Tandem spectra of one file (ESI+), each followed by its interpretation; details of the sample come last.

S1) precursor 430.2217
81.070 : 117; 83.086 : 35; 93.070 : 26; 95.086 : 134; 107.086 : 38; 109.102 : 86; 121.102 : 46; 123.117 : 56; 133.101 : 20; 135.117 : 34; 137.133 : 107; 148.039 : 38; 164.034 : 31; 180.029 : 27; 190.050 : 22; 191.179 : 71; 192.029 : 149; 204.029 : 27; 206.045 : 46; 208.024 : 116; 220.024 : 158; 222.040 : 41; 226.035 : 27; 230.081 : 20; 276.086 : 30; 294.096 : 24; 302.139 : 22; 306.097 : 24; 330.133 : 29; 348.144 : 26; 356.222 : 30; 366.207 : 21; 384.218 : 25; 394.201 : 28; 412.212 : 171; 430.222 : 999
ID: Likely formula C24H31NO6 ([M+H]+, ion C24H32NO6+). Retention time: 15.6 min.
Fragment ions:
- m/z 81.070 C6H9+
- m/z 83.086 C6H11+
- m/z 93.070 C7H9+
- m/z 95.086 C7H11+
- m/z 107.086 C8H11+
- m/z 109.102 C8H13+
- m/z 121.102 C9H13+
- m/z 123.117 C9H15+
- m/z 133.101 C10H13+
- m/z 135.117 C10H15+
- m/z 137.133 C10H17+
- m/z 148.039 C8H6NO2+
- m/z 164.034 C8H6NO3+
- m/z 180.029 C8H6NO4+
- m/z 190.050 C10H8NO3+
- m/z 191.179 C14H23+
- m/z 192.029 C9H6NO4+
- m/z 204.029 C10H6NO4+
- m/z 206.045 C10H8NO4+
- m/z 208.024 C9H6NO5+
- m/z 220.024 C10H6NO5+
- m/z 222.040 C10H8NO5+
- m/z 226.035 C9H8NO6+
- m/z 230.081 C13H12NO3+
- m/z 276.086 C14H14NO5+
- m/z 302.139 C17H20NO4+
- m/z 306.097 C15H16NO6+
- m/z 348.144 C18H22NO6+ loss of C6H10
- m/z 356.222 C22H30NO3+ loss of C2H2O3
- m/z 366.207 C23H28NO3+ loss of CH2O2 + H2O
- m/z 384.218 C23H30NO4+ loss of CH2O2
- m/z 394.201 C24H28NO4+ loss of 2 H2O
- m/z 412.212 C24H30NO5+ loss of H2O
- m/z 430.222 C24H32NO6+ (precursor)

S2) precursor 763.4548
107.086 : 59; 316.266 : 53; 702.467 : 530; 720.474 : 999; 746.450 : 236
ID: Unknown. Retention time: 15.0 min.

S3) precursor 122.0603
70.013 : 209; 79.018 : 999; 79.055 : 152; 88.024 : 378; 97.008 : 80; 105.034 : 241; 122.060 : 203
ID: Ion formula C7H8NO+; adduct and structure open. Class: Benzene and substituted derivatives. Retention time: 16.0 min.
Fragment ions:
- m/z 79.018 C5H3O+ loss of C2H5N
- m/z 79.055 C6H7+ loss of HNCO
- m/z 105.034 C7H5O+ loss of NH3
- m/z 122.060 C7H8NO+ (precursor)

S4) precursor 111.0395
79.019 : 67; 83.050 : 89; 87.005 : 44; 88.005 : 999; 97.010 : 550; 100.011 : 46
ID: No annotation. Retention time: 15.8 min.

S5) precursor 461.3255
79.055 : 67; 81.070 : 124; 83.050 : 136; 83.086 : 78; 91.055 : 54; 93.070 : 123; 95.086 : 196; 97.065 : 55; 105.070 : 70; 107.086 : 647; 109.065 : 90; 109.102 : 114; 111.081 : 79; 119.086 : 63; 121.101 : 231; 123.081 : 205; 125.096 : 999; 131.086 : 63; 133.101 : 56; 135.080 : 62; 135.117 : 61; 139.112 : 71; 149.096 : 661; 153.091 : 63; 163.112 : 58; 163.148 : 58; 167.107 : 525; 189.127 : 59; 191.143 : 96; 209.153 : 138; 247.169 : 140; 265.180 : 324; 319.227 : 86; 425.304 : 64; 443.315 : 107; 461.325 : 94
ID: Best ion formula, uncertain: C28H45O5+. Retention time: 15.6 min.
Fragment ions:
- m/z 79.055 C6H7+
- m/z 81.070 C6H9+
- m/z 83.050 C5H7O+
- m/z 83.086 C6H11+
- m/z 91.055 C7H7+
- m/z 93.070 C7H9+
- m/z 95.086 C7H11+
- m/z 97.065 C6H9O+
- m/z 105.070 C8H9+
- m/z 107.086 C8H11+
- m/z 109.065 C7H9O+
- m/z 109.102 C8H13+
- m/z 111.081 C7H11O+
- m/z 119.086 C9H11+
- m/z 121.101 C9H13+
- m/z 123.081 C8H11O+
- m/z 125.096 C8H13O+
- m/z 131.086 C10H11+
- m/z 133.101 C10H13+
- m/z 135.080 C9H11O+
- m/z 135.117 C10H15+
- m/z 139.112 C9H15O+
- m/z 149.096 C10H13O+
- m/z 153.091 C9H13O2+
- m/z 163.112 C11H15O+
- m/z 163.148 C12H19+
- m/z 167.107 C10H15O2+
- m/z 189.127 C13H17O+
- m/z 191.143 C13H19O+
- m/z 209.153 C13H21O2+
- m/z 247.169 C16H23O2+
- m/z 265.180 C16H25O3+
- m/z 319.227 C20H31O3+
- m/z 425.304 C28H41O3+ loss of 2 H2O
- m/z 443.315 C28H43O4+ loss of H2O
- m/z 461.325 C28H45O5+ (precursor)

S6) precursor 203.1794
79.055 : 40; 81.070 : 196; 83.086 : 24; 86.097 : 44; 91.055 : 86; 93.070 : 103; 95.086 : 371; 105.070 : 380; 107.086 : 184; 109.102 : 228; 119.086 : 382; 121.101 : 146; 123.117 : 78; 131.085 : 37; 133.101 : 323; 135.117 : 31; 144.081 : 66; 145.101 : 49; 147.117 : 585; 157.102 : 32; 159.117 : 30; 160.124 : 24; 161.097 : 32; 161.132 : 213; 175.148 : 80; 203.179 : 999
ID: Ion formula C15H23+; adduct and structure open. Retention time: 15.8 min.
Fragment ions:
- m/z 79.055 C6H7+
- m/z 81.070 C6H9+
- m/z 83.086 C6H11+
- m/z 91.055 C7H7+
- m/z 93.070 C7H9+
- m/z 95.086 C7H11+
- m/z 105.070 C8H9+ loss of C7H14
- m/z 107.086 C8H11+ loss of C7H12
- m/z 109.102 C8H13+ loss of C7H10
- m/z 119.086 C9H11+ loss of C6H12
- m/z 121.101 C9H13+ loss of C6H10
- m/z 123.117 C9H15+ loss of C6H8
- m/z 131.085 C10H11+ loss of C5H12
- m/z 133.101 C10H13+ loss of C5H10
- m/z 135.117 C10H15+ loss of C5H8
- m/z 145.101 C11H13+ loss of C4H10
- m/z 147.117 C11H15+ loss of C4H8
- m/z 159.117 C12H15+ loss of C3H8
- m/z 161.132 C12H17+ loss of C3H6
- m/z 175.148 C13H19+ loss of C2H4
- m/z 203.179 C15H23+ (precursor)

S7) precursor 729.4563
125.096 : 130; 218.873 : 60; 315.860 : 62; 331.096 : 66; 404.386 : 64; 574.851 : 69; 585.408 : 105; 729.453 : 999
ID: Unknown. Retention time: 15.5 min.

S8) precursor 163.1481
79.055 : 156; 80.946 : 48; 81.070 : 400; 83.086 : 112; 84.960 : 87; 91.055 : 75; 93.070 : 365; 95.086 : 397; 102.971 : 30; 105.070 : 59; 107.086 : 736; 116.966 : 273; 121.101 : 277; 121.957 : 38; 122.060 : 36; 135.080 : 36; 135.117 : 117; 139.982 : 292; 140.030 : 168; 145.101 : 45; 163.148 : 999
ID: Ion formula C12H19+; adduct and structure open. Retention time: 15.8 min.
Fragment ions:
- m/z 79.055 C6H7+ loss of C6H12
- m/z 81.070 C6H9+ loss of C6H10
- m/z 83.086 C6H11+ loss of C6H8
- m/z 91.055 C7H7+ loss of C5H12
- m/z 93.070 C7H9+ loss of C5H10
- m/z 95.086 C7H11+ loss of C5H8
- m/z 105.070 C8H9+ loss of C4H10
- m/z 107.086 C8H11+ loss of C4H8
- m/z 121.101 C9H13+ loss of C3H6
- m/z 135.117 C10H15+ loss of C2H4
- m/z 163.148 C12H19+ (precursor)

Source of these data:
Source: Streptomyces sp. 11-1-2
Mass spectrometer: Q Exactive
Medium: yeast extract-malt extract-starch agar
Time: 14 days
Genotype: wild type
Strain: 11-1-2
Material: agar culture ethyl acetate extract
Dataset: Metabolomics of plant pathogen Streptomyces sp. 11-1-2
